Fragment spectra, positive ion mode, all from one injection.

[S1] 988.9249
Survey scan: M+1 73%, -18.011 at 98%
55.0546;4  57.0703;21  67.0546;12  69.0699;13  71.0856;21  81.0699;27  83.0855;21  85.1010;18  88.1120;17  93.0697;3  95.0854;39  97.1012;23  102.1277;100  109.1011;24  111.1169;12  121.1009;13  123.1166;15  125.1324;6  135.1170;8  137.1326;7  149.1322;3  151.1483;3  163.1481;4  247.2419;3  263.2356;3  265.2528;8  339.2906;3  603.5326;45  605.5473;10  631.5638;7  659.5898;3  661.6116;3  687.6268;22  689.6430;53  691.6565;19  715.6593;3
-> Composition C63H122NO6+; not identified further. Class: Glycerolipids. Eluted at 1555 s. Energy setting: 27.5.

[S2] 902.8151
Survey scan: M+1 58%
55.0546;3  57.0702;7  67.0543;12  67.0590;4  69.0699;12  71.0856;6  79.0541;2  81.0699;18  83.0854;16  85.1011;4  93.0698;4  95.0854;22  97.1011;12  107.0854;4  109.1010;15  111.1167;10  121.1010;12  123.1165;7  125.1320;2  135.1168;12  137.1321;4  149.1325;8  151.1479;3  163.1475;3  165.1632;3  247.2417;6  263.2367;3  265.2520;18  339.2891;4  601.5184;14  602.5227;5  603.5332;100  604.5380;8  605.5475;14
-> triacylglycerol; TG 54:3; C57H104O6; [M+NH4]+. Sum composition; the individual chains are not resolved. Eluted at 1559 s. Energy setting: 27.5.

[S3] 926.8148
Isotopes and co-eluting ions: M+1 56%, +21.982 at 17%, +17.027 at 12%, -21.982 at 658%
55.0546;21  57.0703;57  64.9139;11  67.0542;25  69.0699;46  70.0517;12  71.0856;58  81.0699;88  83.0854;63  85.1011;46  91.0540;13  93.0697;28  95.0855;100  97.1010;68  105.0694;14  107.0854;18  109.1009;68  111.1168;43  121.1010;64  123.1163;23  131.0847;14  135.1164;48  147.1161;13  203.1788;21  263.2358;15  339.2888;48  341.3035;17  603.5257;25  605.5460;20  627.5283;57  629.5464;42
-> C59H108NO6+; most likely C59H104O6 as [M+NH4]+. No structure assigned. Eluted at 1564 s. Energy setting: 27.5.

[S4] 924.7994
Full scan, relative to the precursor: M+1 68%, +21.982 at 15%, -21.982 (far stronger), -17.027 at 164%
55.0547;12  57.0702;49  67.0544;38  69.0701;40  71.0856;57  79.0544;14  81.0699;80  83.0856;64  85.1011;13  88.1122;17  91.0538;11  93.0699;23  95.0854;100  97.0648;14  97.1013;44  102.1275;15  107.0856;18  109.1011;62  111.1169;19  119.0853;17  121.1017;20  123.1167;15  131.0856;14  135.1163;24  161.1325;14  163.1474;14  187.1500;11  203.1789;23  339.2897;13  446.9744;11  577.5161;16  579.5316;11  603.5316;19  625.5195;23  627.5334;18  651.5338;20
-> Composition C59H106NO6+; not identified further. Class: Glycerolipids. Eluted at 1554 s. Energy setting: 27.5.

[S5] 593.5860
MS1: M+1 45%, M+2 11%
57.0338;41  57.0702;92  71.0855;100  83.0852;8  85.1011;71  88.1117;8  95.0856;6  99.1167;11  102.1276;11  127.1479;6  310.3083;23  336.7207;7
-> Assigned ions: 85.1011 C6H13+, 71.0855 C5H11+, 57.0702 C4H9+. Level 4: C39H77O3+. Eluted at 1559 s. Energy setting: 27.5.

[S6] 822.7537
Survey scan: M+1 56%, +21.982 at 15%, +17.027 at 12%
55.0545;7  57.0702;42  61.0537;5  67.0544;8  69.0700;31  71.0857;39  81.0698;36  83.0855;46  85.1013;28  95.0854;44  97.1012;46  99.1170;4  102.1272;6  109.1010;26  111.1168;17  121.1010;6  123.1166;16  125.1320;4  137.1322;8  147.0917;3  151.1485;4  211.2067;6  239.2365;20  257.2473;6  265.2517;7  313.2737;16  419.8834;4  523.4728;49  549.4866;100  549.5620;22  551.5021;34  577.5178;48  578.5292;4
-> [M+NH4]+ of TG 48:1, C51H96O6 (rule-based lipid annotation). Eluted at 1554 s. Energy setting: 27.5.

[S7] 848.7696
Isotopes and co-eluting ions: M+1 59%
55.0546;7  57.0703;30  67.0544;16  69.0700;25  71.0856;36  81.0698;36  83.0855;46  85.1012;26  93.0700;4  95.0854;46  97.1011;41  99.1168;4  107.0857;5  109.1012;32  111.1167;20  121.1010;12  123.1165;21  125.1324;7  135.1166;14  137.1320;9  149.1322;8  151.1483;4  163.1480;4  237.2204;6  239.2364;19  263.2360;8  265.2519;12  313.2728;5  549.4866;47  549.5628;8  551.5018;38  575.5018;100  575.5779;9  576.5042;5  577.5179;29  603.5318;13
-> triacylglycerol; TG 50:2; C53H98O6; [M+NH4]+. Eluted at 1553 s. Energy setting: 27.5.

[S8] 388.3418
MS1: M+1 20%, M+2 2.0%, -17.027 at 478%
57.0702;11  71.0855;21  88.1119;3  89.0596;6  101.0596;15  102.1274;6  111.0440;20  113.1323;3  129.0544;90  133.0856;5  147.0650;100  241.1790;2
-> Fragment formulas: 147.0650 C6H11O4+, 129.0544 C6H9O3+, 111.0440 C6H7O2+, 101.0596 C5H9O2+, 71.0855 C5H11+, 57.0702 C4H9+. Composition C22H46NO4+; not identified further. Class: Fatty Acyls. Eluted at 1561 s. Energy setting: 27.5.

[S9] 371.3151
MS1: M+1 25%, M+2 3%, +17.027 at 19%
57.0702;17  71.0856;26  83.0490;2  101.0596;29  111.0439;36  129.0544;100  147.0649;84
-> Fragments: 147.0649 C6H11O4+, 129.0544 C6H9O3+, 111.0439 C6H7O2+, 101.0596 C5H9O2+. Level 2: Di(2-ethylhexyl) adipate | C22H42O4 | [M+H]+ | CCCCC(CC)COC(=O)CCCCC(=O)OCC(CC)CCCC. (Lipids and lipid-like molecules / Fatty Acyls). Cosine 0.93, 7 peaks. Eluted at 1560 s. Energy setting: 27.5.

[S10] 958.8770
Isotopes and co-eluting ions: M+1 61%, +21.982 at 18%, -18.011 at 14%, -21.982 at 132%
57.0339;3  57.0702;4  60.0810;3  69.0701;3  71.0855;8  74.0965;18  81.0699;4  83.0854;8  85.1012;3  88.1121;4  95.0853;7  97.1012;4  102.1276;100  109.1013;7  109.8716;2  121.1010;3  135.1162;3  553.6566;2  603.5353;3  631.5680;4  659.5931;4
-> Composition C61H116NO6+; not identified further. Class: Glycerolipids. Eluted at 1558 s. Energy setting: 27.5.

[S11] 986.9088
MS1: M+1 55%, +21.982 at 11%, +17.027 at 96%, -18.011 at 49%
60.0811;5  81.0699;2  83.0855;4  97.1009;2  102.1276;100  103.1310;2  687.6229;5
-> Composition C63H120NO6+; not identified further. Class: Glycerolipids. Eluted at 1555 s. Energy setting: 27.5.

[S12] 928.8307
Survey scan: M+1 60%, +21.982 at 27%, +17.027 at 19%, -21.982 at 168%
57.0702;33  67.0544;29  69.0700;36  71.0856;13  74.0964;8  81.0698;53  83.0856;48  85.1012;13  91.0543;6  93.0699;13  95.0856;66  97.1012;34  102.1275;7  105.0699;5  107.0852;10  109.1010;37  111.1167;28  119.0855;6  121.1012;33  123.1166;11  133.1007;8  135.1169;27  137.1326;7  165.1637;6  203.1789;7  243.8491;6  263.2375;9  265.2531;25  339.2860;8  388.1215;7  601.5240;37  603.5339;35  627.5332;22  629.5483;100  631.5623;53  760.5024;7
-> Assigned ions: 629.5483 C41H73O4+, 95.0856 C7H11+, 83.0856 C6H11+, 81.0698 C6H9+. [M+NH4]+ of TG 56:4, C59H106O6 (rule-based lipid annotation). Sum composition; the individual chains are not resolved. Eluted at 1564 s. Energy setting: 27.5.

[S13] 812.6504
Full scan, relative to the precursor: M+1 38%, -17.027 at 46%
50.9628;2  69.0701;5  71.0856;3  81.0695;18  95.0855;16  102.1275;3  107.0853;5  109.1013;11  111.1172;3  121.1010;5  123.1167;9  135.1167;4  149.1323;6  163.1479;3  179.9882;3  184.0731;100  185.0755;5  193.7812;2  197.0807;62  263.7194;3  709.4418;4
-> Fragments: 197.0807 C10H13O4+, 109.1013 C8H13+, 95.0855 C7H11+, 81.0695 C6H9+. Formula only (level 4): ion C47H91NO7P+; adduct uncertain. Eluted at 1557 s. Energy setting: 27.5.

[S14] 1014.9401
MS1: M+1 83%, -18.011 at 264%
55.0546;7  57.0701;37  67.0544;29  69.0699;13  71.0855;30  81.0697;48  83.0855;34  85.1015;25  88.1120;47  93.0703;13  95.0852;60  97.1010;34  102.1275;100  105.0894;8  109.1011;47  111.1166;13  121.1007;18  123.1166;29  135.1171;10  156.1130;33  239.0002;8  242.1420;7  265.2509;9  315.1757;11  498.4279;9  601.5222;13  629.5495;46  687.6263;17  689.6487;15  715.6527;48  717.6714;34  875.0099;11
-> Composition C65H124NO6+; not identified further. Class: Glycerolipids. Eluted at 1554 s. Energy setting: 27.5.

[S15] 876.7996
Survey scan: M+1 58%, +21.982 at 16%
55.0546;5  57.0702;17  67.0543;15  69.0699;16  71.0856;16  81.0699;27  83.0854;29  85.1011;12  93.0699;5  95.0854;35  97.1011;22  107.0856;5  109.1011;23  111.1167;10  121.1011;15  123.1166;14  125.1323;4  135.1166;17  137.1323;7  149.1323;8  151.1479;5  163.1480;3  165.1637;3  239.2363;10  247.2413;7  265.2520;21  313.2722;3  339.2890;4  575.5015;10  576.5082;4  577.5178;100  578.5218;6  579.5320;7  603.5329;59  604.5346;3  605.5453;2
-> Lipid: TG 52:2 (C55H102O6, [M+NH4]+). Eluted at 1559 s. Energy setting: 27.5.

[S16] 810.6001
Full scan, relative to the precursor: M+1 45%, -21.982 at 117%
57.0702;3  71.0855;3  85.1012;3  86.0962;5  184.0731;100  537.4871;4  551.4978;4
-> C46H85NO8P+; most likely C46H84NO8P as [M+H]+. No structure assigned. Class: Glycerophospholipids. Eluted at 1556 s. Energy setting: 27.5.

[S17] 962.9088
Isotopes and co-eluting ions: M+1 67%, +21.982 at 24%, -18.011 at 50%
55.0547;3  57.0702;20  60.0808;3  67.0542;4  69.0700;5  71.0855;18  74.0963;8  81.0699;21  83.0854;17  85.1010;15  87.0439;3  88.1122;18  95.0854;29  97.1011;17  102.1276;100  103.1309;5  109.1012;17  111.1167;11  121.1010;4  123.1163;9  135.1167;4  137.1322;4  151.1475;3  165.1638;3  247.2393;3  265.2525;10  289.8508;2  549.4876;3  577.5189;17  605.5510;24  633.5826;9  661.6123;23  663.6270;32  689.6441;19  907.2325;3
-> Composition C61H120NO6+; not identified further. Eluted at 1558 s. Energy setting: 27.5.

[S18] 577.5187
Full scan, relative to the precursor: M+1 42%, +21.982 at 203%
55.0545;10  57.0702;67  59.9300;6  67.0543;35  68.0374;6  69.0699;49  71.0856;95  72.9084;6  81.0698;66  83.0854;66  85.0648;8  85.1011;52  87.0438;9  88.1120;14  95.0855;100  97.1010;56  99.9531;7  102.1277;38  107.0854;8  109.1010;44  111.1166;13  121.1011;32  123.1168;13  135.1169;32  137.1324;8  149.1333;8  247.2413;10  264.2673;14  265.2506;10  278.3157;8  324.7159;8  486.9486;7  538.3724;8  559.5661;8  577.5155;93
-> Ion formula probably C37H69O4+. Eluted at 1556 s. Energy setting: 27.5.

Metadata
Acquired on: Thermo Q Exactive Orbitrap
Method: positive mode
Run type: pooled QC
Sample: treatment: High Fat Diet; sample source: Heart; genotype: CHCHD10 S55L Het
Project: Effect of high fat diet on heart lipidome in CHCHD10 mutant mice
